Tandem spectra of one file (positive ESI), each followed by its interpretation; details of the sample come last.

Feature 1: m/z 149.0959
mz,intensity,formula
149.0962,100,C10H13O+ precursor
93.0700,27,C7H9+
130.9664,27,
125.9610,26,
107.0855,19,C8H11+
121.0648,19,C8H9O+
79.0543,17,C6H7+
89.9399,16,
107.9504,16,
121.1014,15,C9H13+
91.0541,14,C7H7+
131.0854,11,C10H11+
131.0494,10,
103.0542,8,C8H7+
81.0700,8,C6H9+
105.0698,5,C8H9+
71.9295,4,
107.0493,3,C7H7O+
90.9034,3,
121.0284,3,
55.0182,3,C3H3O+
128.9863,2,
110.9016,2,
135.9510,2,
142.0104,2,
Result: The ion is C10H13O+. Estimated probability 0.96. It comes off at 3.0 min.

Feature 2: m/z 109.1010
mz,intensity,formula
109.1011,100,C8H13+ precursor
67.0545,97,C5H7+
87.0041,38,
81.0700,34,C6H9+
55.0547,7,C4H7+
79.0543,7,C6H7+
81.0334,5,
77.9990,4,
96.0090,4,
107.0853,4,
69.0701,4,
86.0065,3,
53.0390,3,
65.0389,2,
Result: The ion is C8H13+. Estimated probability 1.00. It comes off at 2.7 min.

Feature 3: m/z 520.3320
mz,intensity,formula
89.0597,100,C4H9O2+ (*CCOCCO)
133.0858,62,C6H13O3+ (*CCOCCOCCO)
177.1122,13,C8H17O4+ (*CCOCCOCCOCCO)
87.0441,9,C4H7O2+
221.1382,3,C10H21O5+ (*CCOCCOCCOCCOCCO)
131.0707,3,C6H11O3+
503.3026,2,
134.0892,2,
73.0651,2,C4H9O+
175.0963,2,C8H15O4+
107.0702,2,
Result: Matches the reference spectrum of undecaethylene glycol. Formula C22H46O12, ion [M+NH4]+, structure OCCOCCOCCOCCOCCOCCOCCOCCOCCOCCOCCO. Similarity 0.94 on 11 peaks. It comes off at 2.9 min.

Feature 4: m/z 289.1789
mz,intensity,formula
211.1479,100,C16H19+
131.0855,100,C10H11+
183.1171,40,C14H15+
169.1013,40,C13H13+
271.1695,38,C18H23O2+
209.1325,38,C16H17+
145.1008,35,C11H13+
185.1329,27,C14H17+
90.9766,18,
289.1821,13,C18H25O3+ precursor
225.1640,12,C17H21+
143.0857,11,C11H11+
199.1479,10,C15H19+
243.1376,8,C16H19O2+
253.1581,7,C18H21O+
212.1528,7,
93.0692,7,C7H9+
95.0856,6,C7H11+
67.0545,6,C5H7+
197.1315,6,C15H17+
245.1528,6,C16H21O2+
113.0591,6,C6H9O2+
268.0401,5,
81.0697,5,C6H9+
187.0789,5,
211.2204,5,
55.9433,4,
57.9638,4,
Result: Ion formula probably C18H25O3+. Estimated probability 0.67. It comes off at 2.9 min.

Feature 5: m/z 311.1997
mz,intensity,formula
311.2014,100,C21H27O2+ precursor
157.1009,25,C12H13+
133.1013,24,C10H13+
159.1167,20,C12H15+
131.0856,15,C10H11+
225.1088,15,
81.0703,13,C6H9+
145.1009,8,C11H13+
143.0861,8,C11H11+
119.0851,8,C9H11+
105.0701,8,C8H9+
275.1795,7,C21H23+
251.1784,7,C19H23+
183.1170,7,C14H15+
155.0852,6,C12H11+
169.1014,6,C13H13+
209.1311,6,
171.1174,5,C13H15+
249.1661,5,
293.1901,5,C21H25O+
221.1314,5,
293.1426,5,
265.1576,4,C19H21O+
95.0854,4,C7H11+
207.1159,4,C16H15+
107.0856,4,C8H11+
211.1481,4,C16H19+
93.0698,4,C7H9+
Result: The ion is C21H27O2+. Estimated probability 1.00. It comes off at 2.9 min.

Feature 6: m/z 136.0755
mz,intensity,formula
136.0756,100,C8H10NO+ precursor
91.0541,22,C7H7+
93.0698,18,C7H9+
79.0544,10,C6H7+
81.0699,9,C6H9+
108.0807,8,C7H10N+
107.0855,8,
67.0544,7,C5H7+
126.0550,7,
53.0391,4,C4H5+
109.0652,3,C7H9O+
95.0855,3,
55.0181,2,C3H3O+
117.0698,2,
115.0537,2,
95.0491,2,C6H7O+
129.0965,2,
70.9422,1,
75.9319,1,
69.9382,1,
Result: The ion is C8H10NO+. Estimated probability 1.00. It comes off at 2.8 min.

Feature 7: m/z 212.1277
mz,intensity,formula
126.0913,100,C7H12NO+
194.1172,93,C11H16NO2+
83.0856,86,C6H11+
212.1282,77,C11H18NO3+ precursor
166.1221,42,C10H16NO+
55.0547,34,C4H7+
70.0655,23,C4H8N+
138.1277,22,C9H16N+
152.1069,21,C9H14NO+
97.0648,20,C6H9O+
69.0702,11,C5H9+
97.1010,10,C7H13+
81.0700,9,C6H9+
124.1115,7,C8H14N+
151.0755,7,C9H11O2+
107.0856,7,C8H11+
91.0538,7,C7H7+
149.0962,7,C10H13O+
121.1009,6,C9H13+
83.0497,6,C5H7O+
67.0547,6,C5H7+
98.0603,5,C5H8NO+
88.9526,5,
101.0542,4,
52.9794,4,
53.0773,4,
Result: The ion is C11H18NO3+. Estimated probability 1.00. It comes off at 3.0 min.

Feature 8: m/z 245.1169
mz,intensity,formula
172.0882,100,C12H12O+•
245.1169,37,C15H17O3+ precursor
185.0962,22,C13H13O+
230.0938,9,
121.1011,7,C9H13+
173.0923,4,
119.0854,3,
200.1646,3,
182.1541,3,
227.1266,3,
199.1113,2,
71.0493,2,
185.1331,2,
145.1011,2,
171.0801,2,
Result: The ion is C15H17O3+. Estimated probability 0.99. It comes off at 2.8 min.

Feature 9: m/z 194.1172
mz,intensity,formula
194.1173,100,C11H16NO2+ precursor
135.0439,57,C8H7O2+
147.0805,16,C10H11O+
58.0656,15,
123.0916,10,
105.0698,7,C8H9+
148.0839,7,
138.1275,7,
133.1012,6,C10H13+
71.9521,6,
119.0854,5,C9H11+
166.1223,4,C10H16NO+
107.0490,4,C7H7O+
135.0804,4,C9H11O+
93.0699,4,C7H9+
133.0647,4,C9H9O+
111.9683,4,
149.0965,4,C10H13O+
91.0540,3,C7H7+
124.1117,3,
55.0547,2,
151.0752,2,
131.0856,2,
97.1011,2,
130.9891,2,
175.1122,2,
107.0856,2,
106.0730,2,
Result: The ion is C11H16NO2+. Estimated probability 1.00. It comes off at 2.7 min.

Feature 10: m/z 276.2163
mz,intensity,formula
276.2166,100,C14H30NO4+ precursor
258.2062,54,C14H28NO3+
174.1124,17,C8H16NO3+
81.0700,15,C6H9+
141.1273,13,C9H17O+
101.0595,12,C5H9O2+
100.0757,9,C5H10NO+
158.1539,8,C9H20NO+
240.1953,7,C14H26NO2+
123.1164,5,C9H15+
118.0863,5,C5H12NO2+
55.0547,4,C4H7+
140.1431,4,C9H18N+
69.0702,4,C5H9+
67.0545,4,C5H7+
95.0855,4,C7H11+
138.0914,4,C8H12NO+
71.0495,4,C4H7O+
259.2092,3,
83.0493,3,C5H7O+
156.1017,3,
228.1956,3,C13H26NO2+
230.1748,2,
128.1431,2,
71.0856,1,
126.0912,1,
82.0652,1,
99.0805,1,
Result: Ion C14H30NO4+, likely [M+H]+ of C14H29NO4; structure open. Estimated probability 0.96. It comes off at 2.7 min.

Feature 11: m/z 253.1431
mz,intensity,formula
207.1013,100,C12H15O3+
193.0859,91,C11H13O3+
206.1537,89,
234.1490,87,
207.1568,38,
147.0805,34,C10H11O+
253.1407,23,C14H21O4+ precursor
235.1326,17,C14H19O3+
235.1531,16,
105.0699,9,C8H9+
217.1221,9,C14H17O2+
149.0961,8,C10H13O+
119.0855,8,C9H11+
151.0751,8,C9H11O2+
171.1173,8,C13H15+
131.0856,7,C10H11+
95.0856,6,C7H11+
194.0896,6,
121.0648,6,C8H9O+
109.0651,6,C7H9O+
97.0647,6,C6H9O+
189.1269,5,C13H17O+
175.1125,5,C12H15O+
133.1007,5,C10H13+
137.0598,5,C8H9O2+
209.1165,5,C12H17O3+
133.0651,5,C9H9O+
135.0804,5,C9H11O+
Result: The ion is C14H21O4+. Estimated probability 0.92. It comes off at 3.0 min.
Structure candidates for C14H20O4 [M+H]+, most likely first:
Marinopyrone C, COc1c(C)c(C=CC(C)CCO)oc(=O)c1C: 10%
COc1cc(=O)oc(C=CC(C)CC(C)O)c1C (in silico): 4%
COc1oc(C(C)=CC(C)C(C)O)cc(=O)c1C (in silico): 3%
none of these: 83%

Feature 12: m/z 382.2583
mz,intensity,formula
382.2588,100,C21H36NO5+ precursor
364.2479,16,C21H34NO4+
244.1910,8,C13H26NO3+
91.0542,8,C7H7+
346.2375,7,C21H32NO3+
230.1744,6,C12H24NO3+
94.0650,6,C6H8N+
105.0701,4,C8H9+
328.2256,4,
212.1648,4,C12H22NO2+
226.1792,3,C13H24NO2+
121.0648,3,C8H9O+
310.2155,2,C21H28NO+
208.1688,2,C13H22NO+
116.0704,2,C5H10NO2+
194.1546,2,C12H20NO+
242.1751,1,C13H24NO3+
82.0651,1,C5H8N+
260.1857,1,C13H26NO4+
365.2530,1,
133.0650,1,C9H9O+
117.0696,1,C9H9+
74.0603,1,C3H8NO+
120.0807,1,C8H10N+
214.1796,1,C12H24NO2+
156.1388,1,C9H18NO+
292.2031,1,
129.0697,1,C10H9+
Result: Ion C21H36NO5+, likely [M+H]+ of C21H35NO5; structure open. Estimated probability 0.98. It comes off at 2.7 min.

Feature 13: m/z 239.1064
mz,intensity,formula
239.1068,100,C16H15O2+ precursor
211.0753,55,C14H11O2+
193.0860,28,
224.0830,23,C15H12O2+•
221.0970,20,C16H13O+
211.1100,16,
193.1016,8,C15H13+
131.0491,7,C9H7O+
145.0648,4,C10H9O+
107.0492,4,C7H7O+
196.0879,4,
206.0728,4,
212.0792,3,
107.0854,2,C8H11+
133.1016,2,
149.0960,2,
183.1160,2,C14H15+
95.0855,2,
135.0809,2,
95.0490,2,
194.0896,2,
197.0946,2,
151.0753,2,
93.0698,2,
81.0704,2,
91.0538,2,
151.1104,2,
64.0807,1,
Result: The ion is C16H15O2+. Estimated probability 1.00. It comes off at 2.9 min.

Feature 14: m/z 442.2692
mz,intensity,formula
206.1174,100,C12H16NO2+
72.0810,46,C4H10N+
442.2701,44,C25H36N3O4+ precursor
107.0489,14,C7H7O+
205.1331,8,C12H17N2O+
220.1338,5,C13H18NO2+
232.8946,4,
285.1368,4,
210.9643,4,
285.1723,4,
210.9851,4,
139.1059,3,
84.0811,3,
71.9701,3,
128.9561,3,
79.0185,3,
Result: Ion C25H36N3O4+, likely [M+H]+ of C25H35N3O4; structure open. Estimated probability 0.93. It comes off at 2.8 min.
Structure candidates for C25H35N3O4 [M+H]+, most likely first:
NCCCCN(CCCNC(=O)CCc1ccc(O)cc1)C(=O)CCc1ccc(O)cc1 (in silico): 17%
O=C(CCc1ccc(O)cc1)NCCCCNCCCNC(=O)CCc1ccc(O)cc1 (in silico): 3%
none of these: 80%

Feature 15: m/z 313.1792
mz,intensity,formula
249.1638,100,C19H21+
313.1813,59,C20H25O3+ precursor
267.1744,52,C19H23O+
189.1271,37,C13H17O+
248.9004,31,
295.1679,27,
207.1168,27,C16H15+
192.9108,25,
123.0440,14,C7H7O2+
203.1064,12,C13H15O2+
221.1317,11,C17H17+
295.2020,10,
111.0440,9,C6H7O2+
183.1175,8,C14H15+
195.1177,8,C15H15+
120.0807,8,
191.1073,7,C12H15O2+
266.9126,7,
84.9598,7,
203.1459,7,
119.0858,7,C9H11+
251.1763,7,
193.1012,7,C15H13+
107.0493,6,C7H7O+
177.0903,6,C11H13O2+
145.0637,6,
143.0857,6,C11H11+
145.0519,6,
Result: The ion is C20H25O3+. Estimated probability 1.00. It comes off at 2.9 min.

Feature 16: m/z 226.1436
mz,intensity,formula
194.1173,100,C11H16NO2+
166.1228,31,C10H16NO+
126.0910,20,C7H12NO+
138.1276,16,C9H16N+
55.0547,12,C4H7+
98.0598,11,C5H8NO+
124.1122,9,C8H14N+
191.1063,9,C12H15O2+
97.1011,8,C7H13+
152.1070,8,C9H14NO+
83.0857,8,C6H11+
124.0759,4,C7H10NO+
109.0647,3,
226.1438,3,C12H20NO3+ precursor
162.0076,3,
145.0999,3,
195.1208,2,
155.0854,2,
163.0762,2,
Result: Ion C12H20NO3+, likely [M+H]+ of C12H19NO3; structure open. Estimated probability 0.88. It comes off at 2.7 min.

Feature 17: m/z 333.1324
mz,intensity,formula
149.0597,100,C9H9O2+
297.1117,73,C18H17O4+
279.1016,62,C18H15O3+
123.0439,49,C7H7O2+
187.0750,32,C12H11O2+
205.0863,25,C12H13O3+
145.0645,24,C10H9O+
215.1285,23,
161.0606,16,C10H9O2+
179.0704,8,C10H11O3+
133.0656,6,C9H9O+
237.0919,5,C16H13O2+
255.1023,5,C16H15O3+
251.1066,5,C17H15O2+
315.1960,4,
297.0811,4,
84.0814,4,
121.0650,4,
298.1138,4,
94.1298,3,
70.0656,3,
59.8910,3,
56.9782,3,
Result: The ion is C18H21O6+. Estimated probability 1.00. It comes off at 2.7 min.

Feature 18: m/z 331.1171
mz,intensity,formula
149.0598,100,C9H9O2+
123.0440,17,C7H7O2+
313.1060,14,C18H17O5+
295.0970,11,C18H15O4+
165.0548,11,C9H9O3+
161.0599,6,C10H9O2+
150.0637,4,
81.0701,3,
121.0649,3,
280.0723,3,
313.2137,3,
331.1180,3,C18H19O6+ precursor
Result: Ion C18H19O6+, likely [M+H]+ of C18H18O6; structure open. Estimated probability 0.99. It comes off at 3.0 min.
Structure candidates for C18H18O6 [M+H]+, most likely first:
3,4-bis[(3,4-dihydroxyphenyl)methyl]oxolan-2-one, O=C1OCC(Cc2ccc(O)c(O)c2)C1Cc1ccc(O)c(O)c1: 13%
O=C1OCC(Cc2cc(O)cc(O)c2)C1Cc1cc(O)cc(O)c1 (in silico): 6%
none of these: 81%

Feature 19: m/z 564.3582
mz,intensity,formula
89.0597,100,C4H9O2+ (*CCOCCO)
133.0858,59,C6H13O3+ (*CCOCCOCCO)
177.1121,15,C8H17O4+ (*CCOCCOCCOCCO)
87.0440,13,C4H7O2+
131.0700,4,C6H11O3+
Result: Neutral formula C24H50O13 ([M+NH4]+); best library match dodecaethylene glycol, SMILES OCCOCCOCCOCCOCCOCCOCCOCCOCCOCCOCCOCCO. It comes off at 3.0 min.

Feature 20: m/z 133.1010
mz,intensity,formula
105.0699,100,C8H9+
133.1011,74,C10H13+ precursor
91.0543,46,C7H7+
79.0544,7,C6H7+
67.0546,6,C5H7+
106.0732,6,
72.9371,5,
131.0855,3,
74.9378,3,
89.0020,3,
115.9640,3,
Result: The ion is C10H13+. Estimated probability 1.00. It comes off at 3.0 min.

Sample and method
Organism: Rattus norvegicus
MS platform: Q Exactive
Preparation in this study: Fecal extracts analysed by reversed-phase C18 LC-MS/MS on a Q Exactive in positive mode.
Setting: chronic disruption of rhythms
Treatment: prebiotic diet
Material: feces
Data set: ONR Primary - Rat - fecal
